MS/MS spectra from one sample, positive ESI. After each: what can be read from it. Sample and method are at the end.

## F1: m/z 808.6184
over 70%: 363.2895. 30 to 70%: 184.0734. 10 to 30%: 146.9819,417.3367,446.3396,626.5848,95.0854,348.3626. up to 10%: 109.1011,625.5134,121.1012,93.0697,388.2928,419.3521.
Ion formula C47H87NO7P+; adduct and structure open. (p = 0.98). Retention time: 62.1 min.
Peak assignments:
  446.3396 = C24H49NO4P+
  419.3521 = C27H47O3+
  417.3367 = C27H45O3+
  363.2895 = C23H39O3+
  348.3626 = C24H46N+
  184.0734 = C5H15NO4P+
  121.1012 = C9H13+
  109.1011 = C8H13+
  95.0854 = C7H11+
  93.0697 = C7H9+

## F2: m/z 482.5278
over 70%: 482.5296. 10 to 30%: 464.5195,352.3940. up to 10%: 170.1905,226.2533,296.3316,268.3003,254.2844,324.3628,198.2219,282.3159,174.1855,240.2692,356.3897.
C32H68NO+; most likely C32H67NO as [M+H]+. No structure assigned. Class: Organonitrogen compounds. (p = 0.95). Retention time: 62.4 min.
Peak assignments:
  482.5296 = precursor
  464.5195 = C32H66N+ (loss of H2O)
  356.3897 = C23H50NO+
  352.3940 = C24H50N+
  324.3628 = C22H46N+
  296.3316 = C20H42N+
  282.3159 = C19H40N+
  268.3003 = C18H38N+
  254.2844 = C17H36N+
  240.2692 = C16H34N+
  226.2533 = C15H32N+
  198.2219 = C13H28N+
  174.1855 = C10H24NO+
  170.1905 = C11H24N+
Ranked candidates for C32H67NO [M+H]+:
  CCCCCCCCCCCCCCCCCC[NH+]([O-])CCCCCCCCCCCCCC (in silico): 7%
  N,N-dihexadecylhydroxylamine, CCCCCCCCCCCCCCCCN(O)CCCCCCCCCCCCCCCC: 6%
  not listed: 87%

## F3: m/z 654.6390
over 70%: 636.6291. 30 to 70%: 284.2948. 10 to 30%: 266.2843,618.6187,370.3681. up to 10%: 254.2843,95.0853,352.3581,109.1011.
C41H84NO4+; most likely C41H83NO4 as [M+H]+. No structure assigned. (p = 1.00). Retention time: 62.5 min.
Peak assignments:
  636.6291 = C41H82NO3+ (loss of H2O)
  618.6187 = C41H80NO2+ (loss of 2 H2O)
  370.3681 = C23H48NO2+
  284.2948 = C18H38NO+
  266.2843 = C18H36N+

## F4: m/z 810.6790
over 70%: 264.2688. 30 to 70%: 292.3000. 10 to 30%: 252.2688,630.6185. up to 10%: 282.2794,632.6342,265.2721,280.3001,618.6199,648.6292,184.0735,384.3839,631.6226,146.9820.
Lipid: HexCer 42:2;O2 (C48H91NO8, [M+H]+). Sum composition; the individual chains are not resolved. Retention time: 62.7 min.
Peak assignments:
  648.6292 = C42H82NO3+
  632.6342 = C42H82NO2+
  630.6185 = C42H80NO2+
  618.6199 = C41H80NO2+
  292.3000 = C20H38N+
  282.2794 = C18H36NO+
  280.3001 = C19H38N+
  264.2688 = C18H34N+
  252.2688 = C17H34N+

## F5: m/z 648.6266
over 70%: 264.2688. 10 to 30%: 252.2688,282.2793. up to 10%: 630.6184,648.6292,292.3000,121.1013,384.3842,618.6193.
Cer 18:1;O2/24:1, C42H81NO3, [M+H]+; ceramide by its class-specific fragments. Retention time: 62.8 min.
Peak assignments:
  648.6292 = precursor
  630.6184 = C42H80NO2+ (loss of H2O)
  282.2793 = C18H36NO+
  264.2688 = C18H34N+
  252.2688 = C17H34N+

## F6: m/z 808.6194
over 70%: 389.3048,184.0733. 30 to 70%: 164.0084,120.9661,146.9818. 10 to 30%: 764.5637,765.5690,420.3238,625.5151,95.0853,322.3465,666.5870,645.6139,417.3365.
Ion formula C47H87NO7P+; adduct and structure open. (p = 0.98). Retention time: 63.2 min.
Peak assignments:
  765.5690 = C44H80NO7P+•
  625.5151 = C34H74O7P+
  420.3238 = C22H47NO4P+
  417.3365 = C27H45O3+
  389.3048 = C25H41O3+
  322.3465 = C22H44N+
  184.0733 = C5H15NO4P+
  95.0853 = C7H11+

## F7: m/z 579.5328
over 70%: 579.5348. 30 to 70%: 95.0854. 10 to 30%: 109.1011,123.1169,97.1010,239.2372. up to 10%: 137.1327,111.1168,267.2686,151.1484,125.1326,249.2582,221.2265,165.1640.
Ion formula C37H71O4+; adduct and structure open. (p = 1.00). Retention time: 63.4 min.
Peak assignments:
  579.5348 = precursor
  267.2686 = C18H35O+
  249.2582 = C18H33+
  239.2372 = C16H31O+
  221.2265 = C16H29+
  165.1640 = C12H21+
  151.1484 = C11H19+
  137.1327 = C10H17+
  125.1326 = C9H17+
  123.1169 = C9H15+
  111.1168 = C8H15+
  109.1011 = C8H13+
  97.1010 = C7H13+
  95.0854 = C7H11+

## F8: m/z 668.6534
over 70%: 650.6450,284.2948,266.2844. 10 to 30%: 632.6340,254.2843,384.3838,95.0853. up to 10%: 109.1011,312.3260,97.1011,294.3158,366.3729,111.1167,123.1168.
C42H86NO4+; most likely C42H85NO4 as [M+H]+. No structure assigned. Class: Sphingolipids. (p = 0.99). Retention time: 63.4 min.
Peak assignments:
  650.6450 = C42H84NO3+ (loss of H2O)
  632.6340 = C42H82NO2+ (loss of 2 H2O)
  384.3838 = C24H50NO2+
  366.3729 = C24H48NO+
  312.3260 = C20H42NO+
  294.3158 = C20H40N+
  284.2948 = C18H38NO+
  266.2844 = C18H36N+
  254.2843 = C17H36N+
  109.1011 = C8H13+
  97.1011 = C7H13+
  95.0853 = C7H11+

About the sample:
Species: Homo sapiens
Instrument: LTQ Orbitrap Velos
Treatment: mock infection
Method: lipidomics, positive mode
Time: 7 hours
Material: Calu-3 2B4 cells
Data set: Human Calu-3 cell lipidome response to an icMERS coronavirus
